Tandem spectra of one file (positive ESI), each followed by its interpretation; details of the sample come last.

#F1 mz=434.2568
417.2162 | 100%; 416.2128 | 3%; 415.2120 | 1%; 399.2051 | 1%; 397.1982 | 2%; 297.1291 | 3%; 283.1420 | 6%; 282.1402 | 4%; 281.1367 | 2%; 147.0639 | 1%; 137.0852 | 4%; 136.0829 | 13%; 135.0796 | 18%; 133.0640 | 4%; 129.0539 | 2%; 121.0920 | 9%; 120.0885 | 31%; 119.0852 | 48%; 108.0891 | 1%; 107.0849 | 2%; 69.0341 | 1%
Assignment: Unknown. Retention time: 0.6 min.

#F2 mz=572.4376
572.4351 | 100% C28H62NO10+ precursor; 555.4082 | 18% C28H59O10+ (NH3 lost); 537.4148 | 4%; 519.4047 | 2%; 490.2930 | 2%; 451.1562 | 2%; 449.1470 | 12%; 431.2138 | 1%; 415.2532 | 14% C18H39O10+; 393.0858 | 5%; 371.2280 | 1% C16H35O9+; 337.0233 | 1%; 327.1984 | 1% C14H31O8+; 295.2234 | 1%; 283.1766 | 1%; 273.2401 | 1% C16H33O3+; 239.1582 | 1%; 230.2477 | 7% C14H32NO+; 229.2159 | 1% C14H29O2+; 221.1367 | 1% C10H21O5+; 177.1115 | 3% C8H17O4+; 133.0850 | 6% C6H13O3+
Assignment: Composition C28H62NO10+; not identified further. Likely class: Organooxygen compounds. (p = 0.98). Retention time: 1.1 min.

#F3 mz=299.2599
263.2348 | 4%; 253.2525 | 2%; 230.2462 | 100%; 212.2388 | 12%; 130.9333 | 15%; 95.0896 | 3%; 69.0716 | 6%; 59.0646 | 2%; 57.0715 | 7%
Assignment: No annotation. Retention time: 1.1 min.

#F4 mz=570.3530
570.3531 | 57% C30H53NO7P+ precursor; 552.3439 | 3%; 520.3395 | 100% C26H51NO7P+ (C4H2 lost); 502.3280 | 11% C26H49NO6P+ (C4H4O lost); 337.2753 | 1%; 184.0729 | 40% C5H15NO4P+; 124.9999 | 2%
Assignment: Ion C30H53NO7P+, likely [M+H]+ of C30H52NO7P; structure open. Likely class: Glycerophospholipids. (p = 0.97). Retention time: 1.5 min.

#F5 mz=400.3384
400.3393 | 100% C23H46NO4+ precursor; 341.2652 | 6%; 119.0884 | 11%; 85.0288 | 12% C4H5O2+; 60.0927 | 2%; 60.0846 | 2%; 60.0815 | 4% C3H10N+; 57.0728 | 3%; 57.0424 | 1%
Assignment: CAR 16:0, C23H45NO4, [M+H]+; acylcarnitine by its class-specific fragments. Retention time: 1.6 min.

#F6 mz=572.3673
572.3687 | 100% C30H55NO7P+ precursor; 554.3587 | 7% C30H53NO6P+ (H2O lost); 526.4280 | 39%; 526.3655 | 9% C29H53NO5P+ (CH2O2 lost); 509.4041 | 3%; 467.2648 | 2%; 385.2919 | 34%; 379.2498 | 9%; 373.2336 | 4% C16H38O7P+; 372.2329 | 3%; 371.2251 | 2%; 341.2654 | 13% C20H37O4+; 337.2035 | 9%; 327.1999 | 20%; 325.2132 | 4% C15H34O5P+; 319.1891 | 3% C19H27O4+; 184.0726 | 29% C5H15NO4P+; 177.1117 | 3%; 134.0880 | 2%; 133.0841 | 6%; 125.0002 | 1%; 104.1072 | 2% C5H14NO+
Assignment: Fragments are those of a lysophosphatidylcholine. Mass fits LPC 22:4, C30H54NO7P, as [M+H]+. Double-bond position and branching are not determined. Retention time: 1.9 min.

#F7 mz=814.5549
814.5555 | 31% C42H82NNaO10P+ precursor; 796.5452 | 15% C42H80NNaO9P+ (H2O lost); 778.5364 | 33%; 672.5226 | 100% C41H70NO6+; 672.4207 | 13% C33H64NNaO9P+; 662.4308 | 9% C32H66NNaO9P+; 655.4948 | 2%; 615.4586 | 10%; 613.3423 | 1%; 612.4622 | 1%; 589.4316 | 1%; 589.3238 | 14%; 552.4363 | 2%; 531.2724 | 2%; 459.2783 | 19%; 415.2500 | 2%; 314.2094 | 1%; 313.2045 | 1%; 184.0726 | 17%; 177.1110 | 3%; 133.0849 | 2%
Assignment: Lipid PS 36:0 (C42H82NO10P, [M+Na]+); chains and positions are not fixed. (p = 0.97). Retention time: 2.3 min.

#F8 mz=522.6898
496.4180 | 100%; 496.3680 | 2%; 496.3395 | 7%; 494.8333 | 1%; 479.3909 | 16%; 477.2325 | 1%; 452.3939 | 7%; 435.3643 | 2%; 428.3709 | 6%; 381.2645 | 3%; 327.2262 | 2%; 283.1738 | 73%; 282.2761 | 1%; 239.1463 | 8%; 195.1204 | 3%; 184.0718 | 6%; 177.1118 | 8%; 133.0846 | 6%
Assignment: Unassigned. Retention time: 2.5 min.

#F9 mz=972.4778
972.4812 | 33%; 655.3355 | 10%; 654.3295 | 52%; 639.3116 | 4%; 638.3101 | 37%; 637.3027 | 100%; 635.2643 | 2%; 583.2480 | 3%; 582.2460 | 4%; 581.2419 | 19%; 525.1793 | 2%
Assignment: Unassigned. Retention time: 2.7 min.

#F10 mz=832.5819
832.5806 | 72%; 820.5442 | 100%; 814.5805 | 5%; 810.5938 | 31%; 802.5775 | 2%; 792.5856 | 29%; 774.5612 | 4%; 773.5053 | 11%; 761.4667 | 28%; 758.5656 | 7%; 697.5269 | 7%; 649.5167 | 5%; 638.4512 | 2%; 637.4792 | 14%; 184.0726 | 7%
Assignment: No annotation. Retention time: 5.2 min.

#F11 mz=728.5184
728.5226 | 100% C40H75NO8P+ precursor; 723.5352 | 80%; 723.4507 | 2%; 723.4193 | 2%; 711.3834 | 2%; 697.5218 | 1%; 664.4662 | 23% C38H67NO6P+ (C2H8O2 lost); 540.4727 | 14%; 500.4748 | 1%; 415.3558 | 15% C28H47O2+; 415.2666 | 5%; 383.3287 | 27% C27H43O+; 365.3226 | 1%; 360.2615 | 1%; 205.1212 | 1%; 191.1044 | 1%; 184.0726 | 44% C5H15NO4P+; 177.0888 | 2%; 151.0764 | 6%; 146.9834 | 1%
Assignment: Level 3: PC 32:3 | C40H74NO8P | [M+H]+. Sum composition; the individual chains are not resolved. Retention time: 5.3 min.

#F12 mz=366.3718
366.3721 | 100% C24H48NO+ precursor; 349.3434 | 32% C24H45O+ (NH3 lost); 241.1191 | 3%; 191.1785 | 4% C14H23+; 163.1454 | 2%; 153.1453 | 2%; 149.1286 | 9%; 137.1427 | 4%; 135.1150 | 17%; 128.1081 | 4%; 127.1154 | 2%; 125.1262 | 4%; 125.0949 | 5% C8H13O+; 111.1163 | 3% C8H15+; 97.0979 | 3%; 83.0864 | 4% C6H11+; 71.0833 | 2%; 67.0599 | 2%; 57.0860 | 2%; 57.0796 | 2%; 57.0710 | 11% C4H9+; 55.0593 | 9%
Assignment: Composition C24H48NO+; not identified further. (p = 0.99). Retention time: 5.5 min.

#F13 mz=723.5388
723.5394 | 52% C39H77N2NaO6P+ precursor; 711.5386 | 100%; 704.5186 | 34%; 664.4641 | 10% C36H68NNaO6P+ (C3H9N lost); 652.4649 | 32% C35H68NNaO6P+ (C4H9N lost); 540.4720 | 7%; 528.4747 | 23%; 431.3506 | 5%; 184.0728 | 3%; 146.9826 | 1%
Assignment: Lipid SM 34:2;O2 (C39H77N2O6P, [M+Na]+); chains and positions are not fixed. (p = 0.92). Retention time: 5.6 min.

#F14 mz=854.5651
836.6103 | 72%; 819.5622 | 1%; 794.4939 | 1%; 792.5499 | 82%; 780.5518 | 1%; 778.5327 | 100% C44H77NO8P+ (C6H4 lost); 774.5392 | 9% C45H77NO7P+ (C5H4O lost); 757.5466 | 2%; 756.5507 | 65%; 719.4591 | 13% C41H68O8P+; 633.5184 | 2%; 603.5366 | 1%; 595.4683 | 11%; 577.5149 | 1%; 573.4898 | 2%; 392.2901 | 1%; 383.2552 | 1%; 184.0722 | 57% C5H15NO4P+
Assignment: PC 42:10, C50H80NO8P, [M+H]+; phosphatidylcholine by its class-specific fragments. Only the total of carbons and double bonds is known. Retention time: 5.9 min.

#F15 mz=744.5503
744.5494 | 100% C41H79NO8P+ precursor; 742.1693 | 1%; 725.5545 | 13%; 666.4812 | 6% C38H69NO6P+ (C3H10O2 lost); 542.4890 | 5%; 184.0727 | 21% C5H15NO4P+
Assignment: Composition C41H79NO8P+; not identified further. Likely class: Glycerophospholipids. (p = 0.92). Retention time: 6.1 min.

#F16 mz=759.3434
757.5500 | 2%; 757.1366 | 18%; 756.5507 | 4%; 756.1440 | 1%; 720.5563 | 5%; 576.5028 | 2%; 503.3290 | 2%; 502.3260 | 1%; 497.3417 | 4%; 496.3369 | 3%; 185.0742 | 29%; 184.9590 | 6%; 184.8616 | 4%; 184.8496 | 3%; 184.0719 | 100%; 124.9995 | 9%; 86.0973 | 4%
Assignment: Not annotated. Retention time: 6.4 min.

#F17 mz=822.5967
822.6005 | 61% C47H85NO8P+ precursor; 810.5964 | 100%; 184.0728 | 43% C5H15NO4P+
Assignment: Ion C47H85NO8P+, likely [M+H]+ of C47H84NO8P; structure open. Likely class: Glycerophospholipids. (p = 0.99). Retention time: 6.9 min.

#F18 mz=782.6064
768.5823 | 100%; 761.5823 | 23%; 760.5793 | 24%; 723.4908 | 8%; 627.5319 | 49% C41H71O4+; 599.4974 | 5%; 577.5200 | 2%; 341.3037 | 4% C21H41O3+; 184.0724 | 93% C5H15NO4P+
Assignment: Formula only (level 4): ion C45H85NO7P+; adduct uncertain. Retention time: 7.1 min.

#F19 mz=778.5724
778.5723 | 100% C45H81NO7P+ precursor; 760.5609 | 1%; 742.5499 | 45% C45H77NO5P+ (2 H2O lost); 724.6307 | 1%; 720.5828 | 5%; 699.4910 | 2%; 683.4978 | 1%; 637.5518 | 15%; 601.5152 | 2% C39H69O4+; 579.5305 | 14% C37H71O4+; 510.2971 | 1%; 418.3053 | 4% C22H45NO4P+; 392.2906 | 11% C20H43NO4P+; 390.2748 | 1%; 389.3043 | 2% C25H41O3+; 387.2875 | 25% C25H39O3+; 369.3493 | 2% C27H45+; 361.2725 | 6% C23H37O3+; 307.2980 | 1%; 294.3144 | 1%; 184.0725 | 3% C5H15NO4P+
Assignment: Composition C45H81NO7P+; not identified further. Likely class: Glycerophospholipids. (p = 1.00). Retention time: 7.4 min.

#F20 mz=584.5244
584.5222 | 14% C35H70NO5+ precursor; 567.5070 | 3%; 567.4814 | 2%; 549.4854 | 100% C35H65O4+ (H2O + NH3 lost); 369.3528 | 2%; 339.2866 | 19% C21H39O3+; 313.2697 | 4%; 311.2566 | 3%; 285.2404 | 22% C17H33O3+; 265.2446 | 2%; 247.2425 | 1%; 211.2047 | 2%; 135.1222 | 2%
Assignment: Lipid: DG 14:0_18:1 (C35H66O5, [M+NH4]+). Retention time: 7.5 min.

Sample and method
Sample origin: Homo sapiens
Sample metadata: material: plasma
Dataset: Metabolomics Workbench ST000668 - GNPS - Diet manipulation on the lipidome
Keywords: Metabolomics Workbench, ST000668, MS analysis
